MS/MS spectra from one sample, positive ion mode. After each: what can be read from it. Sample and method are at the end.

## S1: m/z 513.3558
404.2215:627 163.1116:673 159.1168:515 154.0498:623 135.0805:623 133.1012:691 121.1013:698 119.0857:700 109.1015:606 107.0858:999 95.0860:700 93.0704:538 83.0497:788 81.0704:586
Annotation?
The ion is C32H49O5+. Likely class: Prenol lipids. Confidence 0.98. Observed at 751 s.
Peak assignments: 81.0704 C6H9+; 83.0497 C5H7O+; 93.0704 C7H9+; 95.0860 C7H11+; 107.0858 C8H11+; 109.1015 C8H13+; 119.0857 C9H11+; 121.1013 C9H13+; 133.1012 C10H13+; 135.0805 C9H11O+; 159.1168 C12H15+; 163.1116 C11H15O+

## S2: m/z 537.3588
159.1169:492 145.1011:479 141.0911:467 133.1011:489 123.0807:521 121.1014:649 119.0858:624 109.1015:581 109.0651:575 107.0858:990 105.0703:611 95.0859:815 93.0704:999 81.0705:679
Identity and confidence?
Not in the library, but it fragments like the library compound (C#CCOC(=O)C1(C)CCC2(C)CCC3(C)C(=C2C1)CC(=O)C1C2(C)CCC(OC(C)=O)C(C)(C)C2CCC13C) offset by -14.0157 = -CH2. Formula C34H48O5, [M+H]+. The link is tentative. Observed at 752 s.
Peak assignments: 81.0705 C6H9+; 93.0704 C7H9+; 95.0859 C7H11+; 105.0703 C8H9+; 107.0858 C8H11+; 109.0651 C7H9O+; 109.1015 C8H13+; 119.0858 C9H11+; 121.1014 C9H13+; 123.0807 C8H11O+; 133.1011 C10H13+; 145.1011 C11H13+; 159.1169 C12H15+

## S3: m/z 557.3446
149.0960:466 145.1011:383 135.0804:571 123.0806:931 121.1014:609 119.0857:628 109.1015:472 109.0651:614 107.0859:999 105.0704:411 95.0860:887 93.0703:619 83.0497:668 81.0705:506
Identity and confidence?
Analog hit: carbenoxolone | CC1(C(=O)O)CCC2(C)CCC3(C)C(=CC(=O)C4C5(C)CCC(OC(=O)CCC(=O)O)C(C)(C)C5CCC43C)C2C1 | [M+H]+ | delta -14.0157 | -CH2. Ion C33H49O7+, neutral C33H48O7. Most simply one CH2 fewer (demethylated form or lower homolog), position undetermined. The formula is firmer than the structure. Observed at 758 s.
Peak assignments: 81.0705 C6H9+; 83.0497 C5H7O+; 93.0703 C7H9+; 95.0860 C7H11+; 105.0704 C8H9+; 107.0859 C8H11+; 109.0651 C7H9O+; 109.1015 C8H13+; 119.0857 C9H11+; 121.1014 C9H13+; 123.0806 C8H11O+; 135.0804 C9H11O+; 145.1011 C11H13+; 149.0960 C10H13O+

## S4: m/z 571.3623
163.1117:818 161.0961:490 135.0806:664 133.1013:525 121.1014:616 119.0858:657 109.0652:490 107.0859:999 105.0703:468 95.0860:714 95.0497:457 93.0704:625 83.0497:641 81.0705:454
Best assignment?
Likely formula C34H50O7 ([M+H]+, ion C34H51O7+). Confidence 0.99. Observed at 760 s.
Candidates for C34H50O7 [M+H]+, with the chance of each: carbenoxolone, CC1(C(=O)O)CCC2(C)CCC3(C)C(=CC(=O)C4C5(C)CCC(OC(=O)CCC(=O)O)C(C)(C)C5CCC43C)C2C1: 0.12; none of these: 0.88
Peak assignments: 81.0705 C6H9+; 83.0497 C5H7O+; 93.0704 C7H9+; 95.0497 C6H7O+; 95.0860 C7H11+; 105.0703 C8H9+; 107.0859 C8H11+; 109.0652 C7H9O+; 119.0858 C9H11+; 121.1014 C9H13+; 133.1013 C10H13+; 135.0806 C9H11O+; 161.0961 C11H13O+; 163.1117 C11H15O+

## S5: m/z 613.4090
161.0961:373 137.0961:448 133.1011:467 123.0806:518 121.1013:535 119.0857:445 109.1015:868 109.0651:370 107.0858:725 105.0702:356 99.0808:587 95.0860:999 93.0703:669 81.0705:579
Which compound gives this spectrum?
The ion is C37H57O7+. Confidence 0.93. Observed at 780 s.
Peak assignments: 81.0705 C6H9+; 93.0703 C7H9+; 95.0860 C7H11+; 99.0808 C6H11O+; 105.0702 C8H9+; 107.0858 C8H11+; 109.0651 C7H9O+; 109.1015 C8H13+; 119.0857 C9H11+; 121.1013 C9H13+; 123.0806 C8H11O+; 133.1011 C10H13+; 137.0961 C9H13O+; 161.0961 C11H13O+

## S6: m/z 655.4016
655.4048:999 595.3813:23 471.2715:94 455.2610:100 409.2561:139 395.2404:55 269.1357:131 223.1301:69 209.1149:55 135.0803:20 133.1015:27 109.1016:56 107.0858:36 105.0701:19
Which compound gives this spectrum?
Likely formula C33H60O11 ([M+Na]+, ion C33H60NaO11+). Likely class: Fatty Acyls. Confidence 0.97. Observed at 787 s.
Peak assignments: 105.0701 C8H9+; 107.0858 C8H11+; 109.1016 C8H13+; 133.1015 C10H13+; 135.0803 C9H11O+; 209.1149 C10H18NaO3+; 223.1301 C11H20NaO3+; 269.1357 C12H22NaO5+; 395.2404 C20H36NaO6+; 409.2561 C21H38NaO6+; 455.2610 C22H40NaO8+; 595.3813 C31H56NaO9+ loss of C2H4O2; 655.4048 C33H60NaO11+ precursor

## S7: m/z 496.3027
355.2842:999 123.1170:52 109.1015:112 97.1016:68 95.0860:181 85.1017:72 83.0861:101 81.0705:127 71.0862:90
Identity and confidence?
The ion is C23H47NO8P+. Likely class: Glycerophospholipids. Confidence 1.00. Observed at 788 s.
Peak assignments: 71.0862 C5H11+; 81.0705 C6H9+; 83.0861 C6H11+; 85.1017 C6H13+; 95.0860 C7H11+; 97.1016 C7H13+; 109.1015 C8H13+; 123.1170 C9H15+; 355.2842 C21H39O4+

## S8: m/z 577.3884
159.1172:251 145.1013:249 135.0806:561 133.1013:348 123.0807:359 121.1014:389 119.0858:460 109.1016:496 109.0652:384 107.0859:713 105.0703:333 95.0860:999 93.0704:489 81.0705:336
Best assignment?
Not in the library, but it fragments like a known compound (CC(C(O)C=CC(C)(C)O)C1CCC2(C)C3C(=O)C=C4C(CCC(O)C4(C)C)C3(C)CCC12C) offset by +104.0262 = +C7H4O. Likely C37H52O5, observed as [M+H]+. The link is tentative. Observed at 805 s.
Peak assignments: 81.0705 C6H9+; 93.0704 C7H9+; 95.0860 C7H11+; 105.0703 C8H9+; 107.0859 C8H11+; 109.0652 C7H9O+; 109.1016 C8H13+; 119.0858 C9H11+; 121.1014 C9H13+; 133.1013 C10H13+; 135.0806 C9H11O+; 145.1013 C11H13+; 159.1172 C12H15+

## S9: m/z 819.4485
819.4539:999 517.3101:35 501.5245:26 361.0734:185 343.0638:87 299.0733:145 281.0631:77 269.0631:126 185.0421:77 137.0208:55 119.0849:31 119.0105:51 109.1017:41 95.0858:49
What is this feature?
Likely formula C42H68O14 ([M+Na]+, ion C42H68NaO14+). Likely class: Prenol lipids. Confidence 0.96. Observed at 807 s.
Candidates for C42H68O14 [M+Na]+, with the chance of each: Soyasaponin III, CC1(C)CC(O)C2(C)CCC3(C)C(=CCC4C5(C)CCC(OC6OC(C(=O)O)C(O)C(O)C6OC6OC(CO)C(O)C(O)C6O)C(C)(CO)C5CCC43C)C2C1: 0.47; CC1(C)CCC2(CO)C(O)CC3(C)C(=CCC4C5(C)CCC(OC6OC(C(=O)O)C(O)C(O)C6OC6OC(CO)C(O)C(O)C6O)C(C)(C)C5CCC43C)C2C1: 0.05; CC1(C)CCC2(C(=O)O)CCC3(C)C(CCC4C5(C)CCCC(C)(OC6OC(C(=O)O)C(O)C(O)C6OC6OC(CO)C(O)C(O)C6O)C5CCC43C)C2(C)C1: 0.04; none of these: 0.44
Peak assignments: 95.0858 C7H11+; 109.1017 C8H13+; 119.0105 C5H4NaO2+; 119.0849 C9H11+; 137.0208 C5H6NaO3+; 185.0421 C6H10NaO5+; 269.0631 C10H14NaO7+; 281.0631 C11H14NaO7+; 299.0733 C11H16NaO8+; 343.0638 C12H16NaO10+; 361.0734 C12H18NaO11+; 819.4539 C42H68NaO14+ precursor

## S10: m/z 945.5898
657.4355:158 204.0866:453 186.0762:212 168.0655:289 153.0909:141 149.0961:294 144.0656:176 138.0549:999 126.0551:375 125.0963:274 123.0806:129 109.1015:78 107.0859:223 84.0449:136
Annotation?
Likely formula C48H81NO16 ([M+NH4]+, ion C48H85N2O16+). Likely class: Organooxygen compounds. Confidence 0.98. Observed at 815 s.
Peak assignments: 84.0449 C4H6NO+; 107.0859 C8H11+; 109.1015 C8H13+; 123.0806 C8H11O+; 125.0963 C8H13O+; 126.0551 C6H8NO2+; 138.0549 C7H8NO2+; 144.0656 C6H10NO3+; 149.0961 C10H13O+; 153.0909 C9H13O2+; 168.0655 C8H10NO3+; 186.0762 C8H12NO4+; 204.0866 C8H14NO5+; 657.4355 C34H61N2O10+

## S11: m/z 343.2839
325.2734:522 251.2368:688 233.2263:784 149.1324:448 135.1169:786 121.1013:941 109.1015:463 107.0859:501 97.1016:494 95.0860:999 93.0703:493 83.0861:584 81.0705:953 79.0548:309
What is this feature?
[M+H]+ of MG 17:1, C20H38O4. Confidence 0.96. Observed at 819 s.
Peak assignments: 79.0548 C6H7+; 81.0705 C6H9+; 83.0861 C6H11+; 93.0703 C7H9+; 95.0860 C7H11+; 97.1016 C7H13+; 107.0859 C8H11+; 109.1015 C8H13+; 121.1013 C9H13+; 135.1169 C10H15+; 149.1324 C11H17+; 233.2263 C17H29+; 251.2368 C17H31O+ loss of C3H8O3; 325.2734 C20H37O3+ loss of H2O

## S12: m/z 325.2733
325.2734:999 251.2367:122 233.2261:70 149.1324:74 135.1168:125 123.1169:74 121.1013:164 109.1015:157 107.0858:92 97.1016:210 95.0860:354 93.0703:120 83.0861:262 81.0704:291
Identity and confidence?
The ion is C20H37O3+. Confidence 0.99. Co-elutes with S11, which gives this ion as a fragment: possibly formed in the source. Observed at 819 s.
Peak assignments: 81.0704 C6H9+; 83.0861 C6H11+; 93.0703 C7H9+; 95.0860 C7H11+; 97.1016 C7H13+; 107.0858 C8H11+; 109.1015 C8H13+; 121.1013 C9H13+; 123.1169 C9H15+; 135.1168 C10H15+; 149.1324 C11H17+; 233.2261 C17H29+ loss of C3H8O3; 251.2367 C17H31O+ loss of C3H6O2; 325.2734 C20H37O3+ precursor

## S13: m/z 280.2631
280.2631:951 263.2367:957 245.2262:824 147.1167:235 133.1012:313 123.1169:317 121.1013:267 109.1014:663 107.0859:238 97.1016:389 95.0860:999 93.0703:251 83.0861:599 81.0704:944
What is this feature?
The ion is C18H34NO+. Likely class: Fatty Acyls. Confidence 0.99. Observed at 823 s.
Peak assignments: 81.0704 C6H9+; 83.0861 C6H11+; 93.0703 C7H9+; 95.0860 C7H11+; 97.1016 C7H13+; 107.0859 C8H11+; 109.1014 C8H13+; 121.1013 C9H13+; 123.1169 C9H15+; 133.1012 C10H13+; 147.1167 C11H15+; 245.2262 C18H29+ loss of H2O + NH3; 263.2367 C18H31O+ loss of NH3; 280.2631 C18H34NO+ precursor

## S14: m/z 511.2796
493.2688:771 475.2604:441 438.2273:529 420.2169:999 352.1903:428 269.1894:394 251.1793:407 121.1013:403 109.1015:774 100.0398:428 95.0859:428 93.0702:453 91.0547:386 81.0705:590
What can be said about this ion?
Level 3: related to the [M+H]+ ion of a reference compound, CC(=O)C1C(C)CC2C1C=CC1C3CC=CC(=O)NCCC(O)c4[nH]c(O)c(c4O)C(=O)C=CC3CC12, with +H2 (+2.0157 Da). So [M+H]+ of C29H38N2O6. The formula is firmer than the structure. Observed at 837 s.
Peak assignments: 81.0705 C6H9+; 91.0547 C7H7+; 93.0702 C7H9+; 95.0859 C7H11+; 100.0398 C4H6NO2+; 109.1015 C8H13+; 121.1013 C9H13+; 251.1793 C19H23+; 420.2169 C26H30NO4+ loss of C3H9NO2; 438.2273 C26H32NO5+ loss of C3H7NO; 475.2604 C29H35N2O4+ loss of 2 H2O; 493.2688 C29H37N2O5+ loss of H2O

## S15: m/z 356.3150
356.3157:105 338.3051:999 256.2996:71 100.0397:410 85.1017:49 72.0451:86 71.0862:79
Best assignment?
Best ion formula, uncertain: C21H42NO3+. Confidence 0.84. Observed at 885 s.
Peak assignments: 71.0862 C5H11+; 72.0451 C3H6NO+; 85.1017 C6H13+; 100.0397 C4H6NO2+; 256.2996 C17H38N+; 338.3051 C21H40NO2+ loss of H2O; 356.3157 C21H42NO3+ precursor

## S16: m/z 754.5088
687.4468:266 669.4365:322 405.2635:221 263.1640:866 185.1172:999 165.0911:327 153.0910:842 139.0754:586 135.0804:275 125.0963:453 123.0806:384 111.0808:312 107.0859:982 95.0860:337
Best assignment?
Likely formula C41H68O11 ([M+NH4]+, ion C41H72NO11+). Confidence 0.97. Observed at 887 s.
Peak assignments: 95.0860 C7H11+; 107.0859 C8H11+; 111.0808 C7H11O+; 123.0806 C8H11O+; 125.0963 C8H13O+; 135.0804 C9H11O+; 139.0754 C8H11O2+; 153.0910 C9H13O2+; 165.0911 C10H13O2+; 185.1172 C10H17O3+; 263.1640 C16H23O3+; 405.2635 C24H37O5+; 669.4365 C40H61O8+ loss of CH11NO3; 687.4468 C40H63O9+ loss of CH9NO2

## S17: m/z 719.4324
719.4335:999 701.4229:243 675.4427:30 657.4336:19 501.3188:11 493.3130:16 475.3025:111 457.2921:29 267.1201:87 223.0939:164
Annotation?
Likely formula C38H64O11 ([M+Na]+, ion C38H64NaO11+). Confidence 0.97. Observed at 890 s.
Peak assignments: 223.0939 C10H16NaO4+; 267.1201 C12H20NaO5+; 457.2921 C26H42NaO5+; 475.3025 C26H44NaO6+; 493.3130 C26H46NaO7+; 501.3188 C28H46NaO6+; 657.4336 C37H62NaO8+ loss of CH2O3; 701.4229 C38H62NaO10+ loss of H2O; 719.4335 C38H64NaO11+ precursor

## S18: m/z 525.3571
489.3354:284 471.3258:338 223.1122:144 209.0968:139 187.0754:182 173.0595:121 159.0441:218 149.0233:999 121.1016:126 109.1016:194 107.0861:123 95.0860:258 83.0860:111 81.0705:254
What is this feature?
Precursor ion composition C33H49O5+; no structure assigned. Observed at 904 s.
Peak assignments: 81.0705 C6H9+; 83.0860 C6H11+; 95.0860 C7H11+; 107.0861 C8H11+; 109.1016 C8H13+; 121.1016 C9H13+; 149.0233 C8H5O3+; 159.0441 C10H7O2+; 173.0595 C11H9O2+; 187.0754 C12H11O2+; 209.0968 C15H13O+; 223.1122 C16H15O+; 471.3258 C33H43O2+ loss of 3 H2O; 489.3354 C33H45O3+ loss of 2 H2O

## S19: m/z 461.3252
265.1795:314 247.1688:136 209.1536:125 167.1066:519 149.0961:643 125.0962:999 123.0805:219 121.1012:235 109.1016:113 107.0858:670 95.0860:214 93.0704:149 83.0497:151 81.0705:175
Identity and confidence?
Best ion formula, uncertain: C28H45O5+. Confidence 0.82. Observed at 931 s.
Peak assignments: 81.0705 C6H9+; 83.0497 C5H7O+; 93.0704 C7H9+; 95.0860 C7H11+; 107.0858 C8H11+; 109.1016 C8H13+; 121.1012 C9H13+; 123.0805 C8H11O+; 125.0962 C8H13O+; 149.0961 C10H13O+; 167.1066 C10H15O2+; 209.1536 C13H21O2+; 247.1688 C16H23O2+; 265.1795 C16H25O3+

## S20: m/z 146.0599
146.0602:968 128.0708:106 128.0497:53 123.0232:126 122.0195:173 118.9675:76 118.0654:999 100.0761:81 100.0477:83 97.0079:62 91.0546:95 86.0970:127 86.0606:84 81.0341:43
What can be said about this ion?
The ion is C9H8NO+. Confidence 1.00. Observed at 960 s.
Peak assignments: 81.0341 C5H5O+ loss of C4H3N; 91.0546 C7H7+ loss of C2HNO; 118.0654 C8H8N+ loss of CO; 128.0497 C9H6N+ loss of H2O; 146.0602 C9H8NO+ precursor

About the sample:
Organism: Streptomyces scabies
Instrument: Q Exactive
Genotype: knockout
Medium: MYM
Extract: methanol
Title: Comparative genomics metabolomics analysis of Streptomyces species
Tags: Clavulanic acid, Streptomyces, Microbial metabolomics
